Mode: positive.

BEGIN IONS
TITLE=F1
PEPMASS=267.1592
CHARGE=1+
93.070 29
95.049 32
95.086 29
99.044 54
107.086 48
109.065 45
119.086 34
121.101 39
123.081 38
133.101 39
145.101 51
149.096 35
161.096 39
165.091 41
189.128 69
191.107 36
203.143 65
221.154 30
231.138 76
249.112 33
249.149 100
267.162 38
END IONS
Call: The ion is C15H23O4+. Likely class: Prenol lipids. tR 6.0 min.

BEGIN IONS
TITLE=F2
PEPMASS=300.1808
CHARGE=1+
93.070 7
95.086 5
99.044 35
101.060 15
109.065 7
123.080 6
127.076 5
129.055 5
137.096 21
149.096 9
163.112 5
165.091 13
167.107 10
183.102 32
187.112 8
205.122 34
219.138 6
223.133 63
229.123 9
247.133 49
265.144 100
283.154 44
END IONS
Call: C15H26NO5+; most likely C15H22O5 as [M+NH4]+. No structure assigned. tR 6.1 min.

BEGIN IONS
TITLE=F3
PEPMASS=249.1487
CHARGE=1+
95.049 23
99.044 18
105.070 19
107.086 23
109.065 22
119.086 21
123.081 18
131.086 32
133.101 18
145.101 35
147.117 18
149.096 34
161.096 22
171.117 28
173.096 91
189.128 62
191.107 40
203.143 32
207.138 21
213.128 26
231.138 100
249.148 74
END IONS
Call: The ion is C15H21O3+. tR 5.9 min.

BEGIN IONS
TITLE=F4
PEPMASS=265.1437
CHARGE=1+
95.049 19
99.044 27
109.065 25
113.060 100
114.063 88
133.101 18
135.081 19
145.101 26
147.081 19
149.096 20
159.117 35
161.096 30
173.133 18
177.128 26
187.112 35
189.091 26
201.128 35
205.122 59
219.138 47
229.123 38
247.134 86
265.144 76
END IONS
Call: The ion is C15H21O4+. tR 6.1 min.

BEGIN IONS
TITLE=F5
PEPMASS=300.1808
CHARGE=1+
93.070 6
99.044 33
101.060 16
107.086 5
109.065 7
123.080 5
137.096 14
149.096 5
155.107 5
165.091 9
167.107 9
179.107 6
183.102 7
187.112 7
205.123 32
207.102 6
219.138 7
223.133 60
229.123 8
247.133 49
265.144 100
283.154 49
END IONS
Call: C15H26NO5+; most likely C15H22O5 as [M+NH4]+. No structure assigned. tR 6.0 min.

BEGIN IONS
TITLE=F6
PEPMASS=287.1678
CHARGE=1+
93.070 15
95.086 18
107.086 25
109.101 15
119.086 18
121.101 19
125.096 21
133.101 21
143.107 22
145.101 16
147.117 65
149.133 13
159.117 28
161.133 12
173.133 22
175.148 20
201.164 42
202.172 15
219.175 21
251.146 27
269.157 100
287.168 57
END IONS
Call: The ion is C15H27O3S+. tR 6.1 min.

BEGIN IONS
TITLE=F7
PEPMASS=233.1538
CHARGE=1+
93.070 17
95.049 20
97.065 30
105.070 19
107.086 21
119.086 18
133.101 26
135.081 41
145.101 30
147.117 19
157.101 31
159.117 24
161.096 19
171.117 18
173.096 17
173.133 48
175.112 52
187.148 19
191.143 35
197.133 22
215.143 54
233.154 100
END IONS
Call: The ion is C15H21O2+. tR 5.9 min.

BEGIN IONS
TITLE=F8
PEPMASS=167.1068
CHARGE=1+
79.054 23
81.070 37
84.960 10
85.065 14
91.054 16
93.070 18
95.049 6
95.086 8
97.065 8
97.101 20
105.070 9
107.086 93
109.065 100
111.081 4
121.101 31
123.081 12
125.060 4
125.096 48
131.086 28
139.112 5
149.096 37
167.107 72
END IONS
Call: C10H15O2+; most likely C10H14O2 as [M+H]+. No structure assigned. tR 6.0 min.

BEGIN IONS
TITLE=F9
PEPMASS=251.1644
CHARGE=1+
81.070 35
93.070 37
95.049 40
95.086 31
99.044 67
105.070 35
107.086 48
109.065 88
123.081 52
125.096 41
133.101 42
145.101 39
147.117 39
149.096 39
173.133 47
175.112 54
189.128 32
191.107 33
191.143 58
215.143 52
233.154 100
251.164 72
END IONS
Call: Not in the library, but it fragments like 7-methylidene-10-oxo-4-propan-2-ylundec-5-enoic acid (C=C(C=CC(CCC(=O)O)C(C)C)CCC(C)=O) offset by -2.0157 = -H2. Ion C15H23O3+, neutral C15H22O3. Treat the relationship as a lead only. tR 6.1 min.

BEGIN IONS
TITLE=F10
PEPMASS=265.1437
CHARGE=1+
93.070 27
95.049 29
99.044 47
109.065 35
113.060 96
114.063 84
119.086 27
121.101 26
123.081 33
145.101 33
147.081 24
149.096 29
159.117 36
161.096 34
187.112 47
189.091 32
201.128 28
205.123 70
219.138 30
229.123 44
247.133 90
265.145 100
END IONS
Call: The ion is C15H21O4+. tR 6.0 min.

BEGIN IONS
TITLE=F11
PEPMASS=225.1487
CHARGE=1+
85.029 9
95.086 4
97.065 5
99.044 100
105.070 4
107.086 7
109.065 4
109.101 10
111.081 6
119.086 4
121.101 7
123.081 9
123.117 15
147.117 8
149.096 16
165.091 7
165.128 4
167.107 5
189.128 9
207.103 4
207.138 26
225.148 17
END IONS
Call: C13H21O3+; most likely C13H20O3 as [M+H]+. No structure assigned. tR 6.1 min.

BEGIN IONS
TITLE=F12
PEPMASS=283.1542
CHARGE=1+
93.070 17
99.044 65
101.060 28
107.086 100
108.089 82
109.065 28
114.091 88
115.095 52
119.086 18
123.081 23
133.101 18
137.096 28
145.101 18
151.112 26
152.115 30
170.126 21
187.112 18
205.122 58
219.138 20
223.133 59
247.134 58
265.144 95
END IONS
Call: C15H23O5+; most likely C15H22O5 as [M+H]+. No structure assigned. tR 6.0 min.

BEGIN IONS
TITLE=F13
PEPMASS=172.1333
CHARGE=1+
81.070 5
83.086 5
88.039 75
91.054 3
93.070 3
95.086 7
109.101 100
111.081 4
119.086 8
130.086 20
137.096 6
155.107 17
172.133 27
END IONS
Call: The ion is C9H18NO2+. tR 5.9 min.

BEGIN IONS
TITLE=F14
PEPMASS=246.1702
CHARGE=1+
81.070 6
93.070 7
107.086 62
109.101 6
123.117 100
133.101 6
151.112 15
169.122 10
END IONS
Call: The ion is C12H24NO4+. Likely class: Prenol lipids. tR 6.0 min.

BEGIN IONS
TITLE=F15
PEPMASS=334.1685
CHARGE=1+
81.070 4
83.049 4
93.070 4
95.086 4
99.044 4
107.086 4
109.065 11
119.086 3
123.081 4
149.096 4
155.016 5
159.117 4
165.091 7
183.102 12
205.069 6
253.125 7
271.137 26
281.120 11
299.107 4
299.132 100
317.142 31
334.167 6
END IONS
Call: C15H28NO5S+; most likely C15H24O5S as [M+NH4]+. No structure assigned. tR 6.0 min.

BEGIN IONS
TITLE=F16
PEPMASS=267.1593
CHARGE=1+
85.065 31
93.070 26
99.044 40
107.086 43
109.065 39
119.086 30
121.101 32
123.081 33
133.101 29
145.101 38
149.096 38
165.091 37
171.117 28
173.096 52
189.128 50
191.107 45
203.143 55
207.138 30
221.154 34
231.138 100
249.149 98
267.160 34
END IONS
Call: The ion is C15H23O4+. tR 5.9 min.

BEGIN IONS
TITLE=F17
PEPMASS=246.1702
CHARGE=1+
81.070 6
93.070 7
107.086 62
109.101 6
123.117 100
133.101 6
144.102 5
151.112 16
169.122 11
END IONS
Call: The ion is C12H24NO4+. Likely class: Prenol lipids. tR 5.9 min.

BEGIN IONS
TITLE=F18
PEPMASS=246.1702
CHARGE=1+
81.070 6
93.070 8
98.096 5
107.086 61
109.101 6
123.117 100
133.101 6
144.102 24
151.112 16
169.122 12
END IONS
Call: The ion is C12H24NO4+. tR 6.1 min.

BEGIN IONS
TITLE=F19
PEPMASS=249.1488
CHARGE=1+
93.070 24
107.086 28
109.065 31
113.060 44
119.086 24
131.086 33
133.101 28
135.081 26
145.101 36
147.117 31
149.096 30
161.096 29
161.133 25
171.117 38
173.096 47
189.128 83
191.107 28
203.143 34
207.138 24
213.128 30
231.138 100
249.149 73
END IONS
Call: The ion is C15H21O3+. tR 6.0 min.

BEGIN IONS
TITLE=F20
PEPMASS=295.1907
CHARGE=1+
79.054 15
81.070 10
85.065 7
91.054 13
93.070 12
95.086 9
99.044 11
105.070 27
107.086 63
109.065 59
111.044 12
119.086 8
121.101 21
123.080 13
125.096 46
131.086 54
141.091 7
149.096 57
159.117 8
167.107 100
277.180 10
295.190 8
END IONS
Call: C17H27O4+; most likely C17H26O4 as [M+H]+. No structure assigned. tR 6.1 min.

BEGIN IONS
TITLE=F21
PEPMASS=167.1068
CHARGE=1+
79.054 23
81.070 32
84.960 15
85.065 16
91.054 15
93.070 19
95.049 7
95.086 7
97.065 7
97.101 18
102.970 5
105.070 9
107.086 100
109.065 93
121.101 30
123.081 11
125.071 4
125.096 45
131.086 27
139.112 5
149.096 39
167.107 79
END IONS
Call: The ion is C10H15O2+. tR 6.1 min.

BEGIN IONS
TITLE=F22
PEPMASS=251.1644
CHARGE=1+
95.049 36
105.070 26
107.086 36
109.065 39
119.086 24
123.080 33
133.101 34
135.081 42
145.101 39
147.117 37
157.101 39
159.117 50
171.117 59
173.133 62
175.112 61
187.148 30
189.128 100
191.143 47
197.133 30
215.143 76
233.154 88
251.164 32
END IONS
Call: C15H23O3+; most likely C15H22O3 as [M+H]+. No structure assigned. tR 6.0 min.

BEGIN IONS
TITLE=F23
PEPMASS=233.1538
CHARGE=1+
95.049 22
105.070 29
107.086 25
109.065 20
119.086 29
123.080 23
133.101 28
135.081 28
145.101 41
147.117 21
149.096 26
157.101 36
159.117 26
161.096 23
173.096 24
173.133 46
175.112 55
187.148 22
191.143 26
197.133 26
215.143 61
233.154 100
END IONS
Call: The ion is C15H21O2+. tR 6.0 min.

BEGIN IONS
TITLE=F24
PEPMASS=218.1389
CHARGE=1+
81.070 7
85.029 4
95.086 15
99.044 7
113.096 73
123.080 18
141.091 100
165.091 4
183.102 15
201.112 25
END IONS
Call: The ion is C10H20NO4+. tR 6.1 min.

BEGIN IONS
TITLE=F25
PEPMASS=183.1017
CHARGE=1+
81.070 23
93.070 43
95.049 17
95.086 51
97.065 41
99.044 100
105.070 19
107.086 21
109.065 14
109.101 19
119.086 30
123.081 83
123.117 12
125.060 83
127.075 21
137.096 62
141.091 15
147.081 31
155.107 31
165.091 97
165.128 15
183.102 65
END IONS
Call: The ion is C10H15O3+. tR 6.1 min.

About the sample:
Source given for the study: environmental samples
Instrument: Q Exactive
Preparation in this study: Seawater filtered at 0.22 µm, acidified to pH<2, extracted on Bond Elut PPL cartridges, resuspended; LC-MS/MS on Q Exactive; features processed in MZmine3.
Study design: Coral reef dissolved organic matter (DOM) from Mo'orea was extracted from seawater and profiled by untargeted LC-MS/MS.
Method: Q Exactive LC-MS/MS, PPL extract
Material: seawater DOM (PPL extract)
Setting: coral reef, Mo'orea
Project: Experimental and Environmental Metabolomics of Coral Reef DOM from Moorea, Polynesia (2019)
